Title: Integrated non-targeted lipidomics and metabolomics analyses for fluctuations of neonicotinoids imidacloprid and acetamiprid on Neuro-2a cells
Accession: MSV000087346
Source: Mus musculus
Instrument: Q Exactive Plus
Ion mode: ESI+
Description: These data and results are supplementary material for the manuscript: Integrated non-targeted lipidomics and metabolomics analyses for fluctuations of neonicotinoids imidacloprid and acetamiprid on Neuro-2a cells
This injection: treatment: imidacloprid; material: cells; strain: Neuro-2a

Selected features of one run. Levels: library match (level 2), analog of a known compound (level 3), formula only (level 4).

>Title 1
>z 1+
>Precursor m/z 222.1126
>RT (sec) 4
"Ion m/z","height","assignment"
"57.071","19",""
"58.066","315","C3H8N+"
"59.074","26",""
"67.965","25",""
"81.070","20",""
"83.086","19",""
"91.054","43","C7H7+"
"95.086","26","C7H11+"
"107.086","19",""
"109.102","31","C8H13+"
"111.081","45","C7H11O+"
"119.049","500","C8H7O+"
"120.053","36",""
"121.065","32","C8H9O+"
"121.102","20",""
"135.044","55","C8H7O2+ (C4H9NO lost)"
"137.096","24",""
"149.023","151","C8H5O3+ (C4H11N lost)"
"153.091","22",""
"163.039","199","C9H7O3+ (C3H9N lost)"
"164.043","22",""
"165.091","20",""
"175.148","29",""
"178.123","621","C11H16NO+ (CO2 lost)"
"178.971","24",""
"179.126","69",""
"193.159","32",""
"222.113","999","C12H16NO3+ precursor"
$$$$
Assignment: Ion formula C12H16NO3+; adduct and structure open.
Chance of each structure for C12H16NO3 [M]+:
C[N+](C)(C)CC(=O)c1ccc(C(=O)O)cc1 (in silico) (0.09)
C[N+](C)(C)C(C(=O)O)C(=O)c1ccccc1 (in silico) (0.07)
none of these (0.84)

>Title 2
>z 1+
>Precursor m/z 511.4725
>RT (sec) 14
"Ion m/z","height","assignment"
"55.055","31",""
"57.071","715","C4H9+"
"71.086","999","C5H11+"
"72.090","32",""
"83.050","46","C5H7O+"
"85.102","781","C6H13+"
"99.117","118","C7H15+"
"101.060","442","C5H9O2+"
"111.044","328","C6H7O2+"
"113.133","68","C8H17+"
"127.149","38",""
"129.055","712","C6H9O3+"
"130.058","34",""
"147.065","622","C6H11O4+"
"148.069","29",""
$$$$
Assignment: Ion formula C32H63O4+; adduct and structure open. Likely class: Fatty Acyls.

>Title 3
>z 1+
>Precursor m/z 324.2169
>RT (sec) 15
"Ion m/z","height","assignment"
"57.071","224","C4H9+"
"69.071","50","C5H9+"
"71.086","48","C5H11+"
"81.071","49","C6H9+"
"83.086","72","C6H11+"
"85.102","45","C6H13+"
"93.037","47",""
"95.086","78","C7H11+"
"97.101","59","C7H13+"
"98.105","101",""
"98.110","45",""
"109.101","43","C8H13+"
"118.086","40",""
"149.024","999","C8H5O3+"
"221.870","55",""
"221.931","44",""
"224.927","44",""
"244.947","46",""
"253.882","130",""
"260.810","54",""
"278.822","328",""
"283.089","39",""
"294.893","41",""
"295.853","59",""
"300.850","175",""
"301.847","62",""
"301.897","65",""
"302.919","43",""
$$$$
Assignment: C18H30NO4+; most likely C18H26O4 as [M+NH4]+. No structure assigned. Likely class: Benzene and substituted derivatives.
Chance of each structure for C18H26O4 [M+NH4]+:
Decyl hydrogen phthalate, CCCCCCCCCCOC(=O)c1ccccc1C(=O)O (0.06)
Dipentyl phthalate, CCCCCOC(=O)c1ccccc1C(=O)OCCCCC (0.05)
Monoisodecyl phthalate, CC(C)CCCCCCCOC(=O)c1ccccc1C(=O)O (0.03)
none of these (0.86)

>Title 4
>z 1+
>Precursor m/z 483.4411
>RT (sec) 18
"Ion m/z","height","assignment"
"57.071","754","C4H9+"
"59.925","34",""
"67.895","520",""
"71.086","945","C5H11+"
"72.090","40",""
"85.102","999","C6H13+"
"86.105","43",""
"98.106","201",""
"99.117","197","C7H15+"
"101.060","535","C5H9O2+"
"111.044","447","C6H7O2+"
"111.117","35",""
"113.133","57","C8H17+"
"129.055","786","C6H9O3+"
"147.065","562","C6H11O4+"
"148.068","37",""
"155.144","41","C10H19O+"
"211.024","31",""
"231.795","40",""
"300.261","36",""
"325.951","37",""
"374.811","42",""
$$$$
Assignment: C30H59O4+; most likely C30H58O4 as [M+H]+. No structure assigned. Likely class: Fatty Acyls.
Chance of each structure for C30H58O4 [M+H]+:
bis(10-methylundecyl) hexanedioate, CC(C)CCCCCCCCCOC(=O)CCCCC(=O)OCCCCCCCCCC(C)C (0.24)
didodecyl hexanedioate, CCCCCCCCCCCCOC(=O)CCCCC(=O)OCCCCCCCCCCCC (0.09)
bis(2-ethyldecyl) hexanedioate, CCCCCCCCC(CC)COC(=O)CCCCC(=O)OCC(CC)CCCCCCCC (0.05)
bis(2-butyloctyl) hexanedioate, CCCCCCC(CCCC)COC(=O)CCCCC(=O)OCC(CCCC)CCCCCC (0.04)
none of these (0.58)

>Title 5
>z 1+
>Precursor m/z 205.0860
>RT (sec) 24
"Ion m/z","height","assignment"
"57.071","129","C4H9+"
"60.045","53",""
"114.055","25",""
"116.053","38",""
"145.050","23",""
"146.961","37",""
"149.023","999","C8H5O3+ (C4H8 lost)"
"150.027","78",""
"163.940","32",""
"167.034","21",""
"181.011","349",""
"181.951","45",""
"182.012","34",""
"182.990","105",""
"195.027","26",""
$$$$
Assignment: Ion formula C12H13O3+; adduct and structure open.
Chance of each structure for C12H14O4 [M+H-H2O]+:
Diethyl phthalate, CCOC(=O)c1ccccc1C(=O)OCC (0.12)
Monobutyl phthalate, CCCCOC(=O)c1ccccc1C(=O)O (0.08)
none of these (0.80)

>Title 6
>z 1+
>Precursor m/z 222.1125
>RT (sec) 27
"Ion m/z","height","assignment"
"57.071","25",""
"58.066","312","C3H8N+"
"59.074","29",""
"60.082","24",""
"81.071","26","C6H9+"
"91.054","53","C7H7+"
"95.086","32","C7H11+"
"107.086","28","C8H11+"
"109.101","33","C8H13+"
"111.081","57","C7H11O+"
"119.049","514","C8H7O+"
"120.053","33",""
"121.065","34","C8H9O+"
"121.101","27","C9H13+"
"133.101","27","C10H13+ (C2H3NO3 lost)"
"135.044","57","C8H7O2+ (C4H9NO lost)"
"135.117","22",""
"137.096","26","C9H13O+ (C3H3NO2 lost)"
"149.023","148","C8H5O3+ (C4H11N lost)"
"153.091","30","C9H13O2+ (C3H3NO lost)"
"163.039","227","C9H7O3+ (C3H9N lost)"
"165.091","20",""
"175.149","29",""
"178.123","643","C11H16NO+ (CO2 lost)"
"178.971","26",""
"179.126","71",""
"193.159","36",""
"222.112","999","C12H16NO3+ precursor"
$$$$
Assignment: Ion formula C12H16NO3+; adduct and structure open.
Chance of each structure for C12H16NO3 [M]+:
C[N+](C)(C)CC(=O)c1ccc(C(=O)O)cc1 (in silico) (0.09)
C[N+](C)(C)C(C(=O)O)C(=O)c1ccccc1 (in silico) (0.07)
none of these (0.84)

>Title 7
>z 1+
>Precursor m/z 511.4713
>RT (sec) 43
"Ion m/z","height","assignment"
"57.071","719","C4H9+"
"71.086","999","C5H11+"
"80.948","56",""
"83.050","37",""
"85.102","841","C6H13+"
"86.105","38",""
"99.117","152","C7H15+"
"101.060","486","C5H9O2+"
"111.044","375","C6H7O2+"
"113.132","64","C8H17+"
"124.937","33",""
"127.148","36",""
"129.055","723","C6H9O3+"
"147.065","637","C6H11O4+"
"164.930","253",""
"222.889","79",""
"244.871","361",""
"280.848","51",""
"302.829","390",""
"306.870","34",""
"360.787","32",""
"392.033","49",""
"394.844","32",""
$$$$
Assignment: Ion formula C32H63O4+; adduct and structure open. Likely class: Fatty Acyls.

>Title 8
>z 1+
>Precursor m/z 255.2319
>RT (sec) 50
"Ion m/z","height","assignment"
"57.071","638","C4H9+"
"69.071","712","C5H9+"
"71.086","599","C5H11+"
"80.948","337",""
"81.071","588","C6H9+"
"83.086","999","C6H11+"
"85.102","294","C6H13+"
"93.070","226","C7H9+"
"95.086","761","C7H11+"
"97.065","266","C6H9O+"
"97.102","885","C7H13+"
"98.985","539",""
"107.086","318","C8H11+"
"109.102","506","C8H13+"
"111.081","220","C7H11O+"
"111.117","282","C8H15+"
"121.101","485","C9H13+"
"123.117","334","C9H15+"
"133.065","251",""
"135.117","511","C10H15+"
"149.133","418",""
"163.148","267",""
"165.055","475",""
"219.211","279","C16H27+ (2 H2O lost)"
"230.928","313",""
"232.981","266",""
"233.922","375",""
"236.941","447",""
$$$$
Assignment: Ion formula C16H31O2+; adduct and structure open. Likely class: Fatty Acyls.

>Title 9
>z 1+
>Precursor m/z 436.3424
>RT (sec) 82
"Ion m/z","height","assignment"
"57.071","105","C4H9+"
"71.086","155","C5H11+"
"98.105","37",""
"98.110","24",""
"98.984","74",""
"149.023","999","C8H5O3+"
"150.027","30",""
"167.034","116","C8H7O4+"
"363.795","21",""
"419.781","38",""
$$$$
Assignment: C26H46NO4+; most likely C26H42O4 as [M+NH4]+. No structure assigned. Likely class: Benzene and substituted derivatives.
Chance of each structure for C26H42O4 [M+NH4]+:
Dinonyl phthalate, CCCCCCCCCOC(=O)c1ccccc1C(=O)OCCCCCCCCC (0.11)
Octyl decyl phthalate, CCCCCCCCCCOC(=O)c1ccccc1C(=O)OCCCCCCCC (0.05)
1-O-heptyl 2-O-undecyl benzene-1,2-dicarboxylate, CCCCCCCCCCCOC(=O)c1ccccc1C(=O)OCCCCCCC (0.04)
bis(2-ethylheptyl) benzene-1,2-dicarboxylate, CCCCCC(CC)COC(=O)c1ccccc1C(=O)OCC(CC)CCCCC (0.03)
none of these (0.77)

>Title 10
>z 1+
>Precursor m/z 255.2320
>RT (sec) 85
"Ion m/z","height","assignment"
"57.071","780","C4H9+"
"68.002","664",""
"69.071","812","C5H9+"
"71.086","575","C5H11+"
"81.071","628","C6H9+"
"83.086","999","C6H11+"
"85.102","357","C6H13+"
"93.070","322","C7H9+"
"95.086","691","C7H11+"
"97.065","386","C6H9O+"
"97.102","876","C7H13+"
"98.105","317",""
"98.985","469",""
"107.086","343","C8H11+"
"109.101","525","C8H13+"
"111.081","274","C7H11O+"
"111.117","351","C8H15+"
"121.101","468","C9H13+"
"123.117","381","C9H15+"
"135.117","558","C10H15+"
"149.133","447",""
"163.148","271",""
"165.055","295",""
"219.211","271","C16H27+ (2 H2O lost)"
"233.922","277",""
"236.940","348",""
"237.909","293",""
"255.232","325","C16H31O2+ precursor"
$$$$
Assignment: Ion formula C16H31O2+; adduct and structure open. Likely class: Fatty Acyls. May be an in-source fragment.

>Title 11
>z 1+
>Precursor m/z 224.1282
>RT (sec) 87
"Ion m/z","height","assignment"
"58.066","105","C3H8N+"
"60.082","58","C3H10N+"
"79.055","45","C6H7+"
"93.070","169","C7H9+"
"119.050","24",""
"120.052","14",""
"121.065","221","C8H9O+"
"122.069","14",""
"149.024","39",""
"155.975","22",""
"165.055","628","C9H9O3+ (C3H9N lost)"
"166.058","53",""
"177.957","18",""
"179.126","27",""
"200.972","16",""
"224.128","999","C12H18NO3+ precursor"
$$$$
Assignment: Ion formula C12H18NO3+; adduct and structure open.

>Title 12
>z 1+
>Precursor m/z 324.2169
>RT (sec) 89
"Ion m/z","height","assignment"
"55.055","43","C4H7+"
"57.071","248","C4H9+"
"67.896","71",""
"67.899","530",""
"71.086","56","C5H11+"
"81.070","50","C6H9+"
"83.086","62","C6H11+"
"95.086","139","C7H11+"
"97.101","78","C7H13+"
"98.105","204",""
"109.101","65","C8H13+"
"111.117","41","C8H15+"
"112.051","57",""
"135.117","44","C10H15+"
"149.023","999","C8H5O3+"
"150.027","60",""
"167.034","50","C8H7O4+"
"179.051","39",""
"244.889","49",""
"272.878","39",""
"278.821","199",""
"295.854","218",""
"299.850","44",""
"300.061","56",""
"300.850","170",""
"301.058","39",""
"301.841","55",""
"301.896","84",""
$$$$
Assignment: Ion formula C18H30NO4+; adduct and structure open. Likely class: Benzene and substituted derivatives.
Chance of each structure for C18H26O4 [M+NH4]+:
Dipentyl phthalate, CCCCCOC(=O)c1ccccc1C(=O)OCCCCC (0.04)
Diisopentyl phthalate, CC(C)CCOC(=O)c1ccccc1C(=O)OCCC(C)C (0.03)
Decyl hydrogen phthalate, CCCCCCCCCCOC(=O)c1ccccc1C(=O)O (0.03)
none of these (0.90)

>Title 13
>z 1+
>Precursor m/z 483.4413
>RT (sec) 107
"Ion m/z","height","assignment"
"57.071","779","C4H9+"
"68.929","262",""
"71.086","999","C5H11+"
"83.050","66","C5H7O+"
"85.102","926","C6H13+"
"98.104","39",""
"98.109","42",""
"99.117","141","C7H15+"
"101.060","499","C5H9O2+"
"111.044","528","C6H7O2+"
"113.133","65","C8H17+"
"129.055","703","C6H9O3+"
"130.058","55",""
"136.062","209",""
"147.065","744","C6H11O4+"
"169.824","35",""
"190.095","38",""
"365.659","45",""
"413.404","48",""
"460.033","45",""
$$$$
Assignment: C30H59O4+; most likely C30H58O4 as [M+H]+. No structure assigned. Likely class: Fatty Acyls.
Chance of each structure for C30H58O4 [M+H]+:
bis(10-methylundecyl) hexanedioate, CC(C)CCCCCCCCCOC(=O)CCCCC(=O)OCCCCCCCCCC(C)C (0.24)
didodecyl hexanedioate, CCCCCCCCCCCCOC(=O)CCCCC(=O)OCCCCCCCCCCCC (0.09)
bis(2-ethyldecyl) hexanedioate, CCCCCCCCC(CC)COC(=O)CCCCC(=O)OCC(CC)CCCCCCCC (0.05)
bis(2-butyloctyl) hexanedioate, CCCCCCC(CCCC)COC(=O)CCCCC(=O)OCC(CCCC)CCCCCC (0.04)
none of these (0.58)

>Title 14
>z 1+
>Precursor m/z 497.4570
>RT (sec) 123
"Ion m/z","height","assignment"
"55.055","53","C4H7+"
"57.071","863","C4H9+"
"58.074","46",""
"71.086","999","C5H11+"
"72.090","47",""
"83.050","27",""
"85.102","963","C6H13+"
"86.105","45",""
"97.102","25",""
"99.117","170","C7H15+"
"101.060","480","C5H9O2+"
"111.044","313","C6H7O2+"
"113.133","67","C8H17+"
"129.055","740","C6H9O3+"
"130.058","27",""
"147.065","571","C6H11O4+"
"148.068","21",""
$$$$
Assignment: Formula only (level 4): C31H60O4, [M+H]+.

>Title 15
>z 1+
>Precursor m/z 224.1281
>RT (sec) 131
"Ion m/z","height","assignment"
"58.066","86","C3H8N+"
"60.082","58","C3H10N+"
"67.950","16",""
"79.055","46","C6H7+"
"93.070","154","C7H9+"
"119.049","23",""
"121.065","214","C8H9O+"
"122.068","16",""
"149.023","29",""
"155.975","13",""
"165.055","633","C9H9O3+ (C3H9N lost)"
"166.058","54",""
"177.956","14",""
"179.126","18",""
"224.128","999","C12H18NO3+ precursor"
$$$$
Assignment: Ion formula C12H18NO3+; adduct and structure open.

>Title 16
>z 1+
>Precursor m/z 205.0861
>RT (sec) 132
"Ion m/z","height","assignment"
"57.071","143","C4H9+"
"60.045","53",""
"114.055","27",""
"116.053","37",""
"145.050","50",""
"146.961","43",""
"149.023","999","C8H5O3+ (C4H8 lost)"
"150.027","87",""
"153.956","23",""
"163.940","30",""
"167.034","24",""
"176.973","21",""
"181.011","298",""
"181.951","42",""
"182.012","23",""
"182.990","85",""
"195.027","21",""
$$$$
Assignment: Ion formula C12H13O3+; adduct and structure open.
Chance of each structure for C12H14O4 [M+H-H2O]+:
Diethyl phthalate, CCOC(=O)c1ccccc1C(=O)OCC (0.15)
Monobutyl phthalate, CCCCOC(=O)c1ccccc1C(=O)O (0.08)
none of these (0.77)

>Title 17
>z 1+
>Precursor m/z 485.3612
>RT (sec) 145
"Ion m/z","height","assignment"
"57.071","60","C4H9+"
"70.066","301","C4H8N+"
"71.086","56","C5H11+"
"84.081","138","C5H10N+"
"85.102","62","C6H13+"
"86.097","36",""
"86.105","20",""
"102.055","56","C4H8NO2+"
"102.092","999","C5H12NO+"
"103.095","37",""
"111.045","42","C6H7O2+"
"123.117","49","C9H15+"
"128.107","44","C7H14NO+"
"129.055","54","C6H9O3+"
"129.102","167","C6H13N2O+"
"130.050","50","C5H8NO3+"
"141.102","104","C7H13N2O+"
"147.065","44","C6H11O4+"
"169.098","122","C8H13N2O2+"
"184.170","769","C11H22NO+"
"185.173","74",""
"202.108","46","C9H16NO4+"
"240.134","62",""
"302.196","206",""
"303.199","24",""
"385.270","149","C20H37N2O5+"
"485.359","522","C26H49N2O6+ precursor"
$$$$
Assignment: C26H49N2O6+; most likely C26H48N2O6 as [M+H]+. No structure assigned.
Chance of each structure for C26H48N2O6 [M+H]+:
CC1(C)CC(OC(=O)CCC(=O)OC2CC(C)(C)N(CCO)C(C)(C)C2)CC(C)(C)N1CCO (0.49)
CCON1C(C)(C)CC(OC(=O)CCC(=O)OC2CC(C)(C)N(OCC)C(C)(C)C2)CC1(C)C (0.05)
none of these (0.46)

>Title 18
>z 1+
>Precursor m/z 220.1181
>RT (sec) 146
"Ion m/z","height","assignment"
"69.071","33","C5H9+"
"72.045","54","C3H6NO+"
"85.065","55","C5H9O+"
"87.081","26","C5H11O+"
"90.056","999","C3H8NO2+"
"91.059","32",""
"95.050","36","C6H7O+"
"98.024","33","C4H4NO2+"
"100.040","27","C4H6NO2+"
"103.076","96","C5H11O2+ (*C(O)C(C)(C)CO)"
"113.060","25","C6H9O2+"
"116.035","201","C4H6NO3+ (*C(=O)NCCC(=O)O)"
"117.070","37",""
"124.076","82","C7H10NO+ (C2H8O4 lost)"
"142.086","69","C7H12NO2+ (C2H6O3 lost)"
"159.065","78",""
"160.097","31","C7H14NO3+ (*CNC(=O)C(O)C(C)(C)CO)"
"161.060","40",""
"166.086","38","C9H12NO2+ (3 H2O lost)"
"172.953","47",""
"174.113","34","C8H16NO3+ (CH2O2 lost)"
"184.097","269","C9H14NO3+ (2 H2O lost)"
"185.100","24",""
"190.964","36",""
"193.065","28",""
"202.107","351","C9H16NO4+ (H2O lost)"
"203.111","31",""
"220.117","222","C9H18NO5+ precursor"
$$$$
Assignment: Neutral formula C9H17NO5 ([M+H]+); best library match pantothenic acid, SMILES CC(C)(CO)C(O)C(=O)NCCC(=O)O. Isomers are not excluded. Class: Organic oxygen compounds / Organooxygen compounds.

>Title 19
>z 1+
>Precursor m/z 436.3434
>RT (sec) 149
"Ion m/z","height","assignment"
"57.071","47","C4H9+"
"69.055","44",""
"69.059","69",""
"70.066","265",""
"71.086","139","C5H11+"
"72.082","146",""
"74.061","25",""
"84.045","73",""
"84.081","114",""
"86.097","213",""
"98.105","26",""
"98.985","94",""
"100.103","21",""
"100.887","23",""
"101.071","28",""
"102.055","33",""
"110.072","44",""
"112.087","27",""
"120.081","30",""
"129.102","236",""
"136.075","47",""
"149.023","999","C8H5O3+"
"150.027","34",""
"155.082","83",""
"167.034","189","C8H7O4+"
"280.296","22",""
"356.268","27",""
$$$$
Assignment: Ion formula C26H46NO4+; adduct and structure open. Likely class: Benzene and substituted derivatives.

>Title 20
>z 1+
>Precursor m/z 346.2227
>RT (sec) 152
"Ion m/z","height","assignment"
"62.061","35",""
"81.071","24",""
"102.092","999","C5H12NO+"
"103.095","44",""
"123.117","220","C9H15+"
"128.107","40",""
"145.050","45","C6H9O4+"
"184.170","23",""
"346.222","162","C17H32NO6+ precursor"
$$$$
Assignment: C17H32NO6+; most likely C17H31NO6 as [M+H]+. No structure assigned.
Chance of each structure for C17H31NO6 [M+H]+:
CC1(C)CC(OC(=O)CCC(=O)OCCO)CC(C)(C)N1CCO (in silico) (0.16)
CC1(C)CC(OCCOC(=O)CCC(=O)O)CC(C)(C)N1CCO (in silico) (0.05)
none of these (0.79)

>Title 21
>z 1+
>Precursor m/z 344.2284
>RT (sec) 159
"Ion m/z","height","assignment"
"70.066","40",""
"87.045","23",""
"89.060","999","C4H9O2+ (*CCOCCO)"
"90.064","32",""
"102.092","61",""
"107.071","43","C4H11O3+ (*OCCOCCO)"
"123.117","42","C9H15+"
"133.086","710","C6H13O3+ (*CCOCCOCCO)"
"134.090","36",""
"177.112","117","C8H17O4+ (*CCOCCOCCOCCO)"
"202.107","42",""
"229.156","21",""
"327.201","23",""
$$$$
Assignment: [M+NH4]+ of C14H30O8: heptaethylene glycol, OCCOCCOCCOCCOCCOCCOCCO. Likely class: Organooxygen compounds.
Chance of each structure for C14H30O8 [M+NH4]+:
heptaethylene glycol, OCCOCCOCCOCCOCCOCCOCCO (0.94)
none of these (0.06)

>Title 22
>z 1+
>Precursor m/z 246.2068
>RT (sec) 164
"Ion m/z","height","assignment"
"56.966","21",""
"58.066","22",""
"72.082","80","C4H10N+"
"81.070","25",""
"84.081","18",""
"85.029","164","C4H5O2+"
"86.061","30",""
"86.097","754","C5H12N+"
"87.100","39",""
"88.022","19",""
"88.076","48","C4H10NO+"
"90.092","29",""
"102.092","25",""
"106.087","30","C4H12NO2+"
"124.087","55",""
"132.102","71","C6H14NO2+"
"185.117","68",""
"187.097","37",""
"200.165","35","C11H22NO2+ (C2H6O lost)"
"201.112","28",""
"221.931","23",""
"222.929","21",""
"223.918","59",""
"224.927","83",""
"228.196","216","C13H26NO2+ (H2O lost)"
"229.199","30",""
"241.002","35",""
"246.206","999","C13H28NO3+ precursor"
$$$$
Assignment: Best ion formula, uncertain: C13H28NO3+.
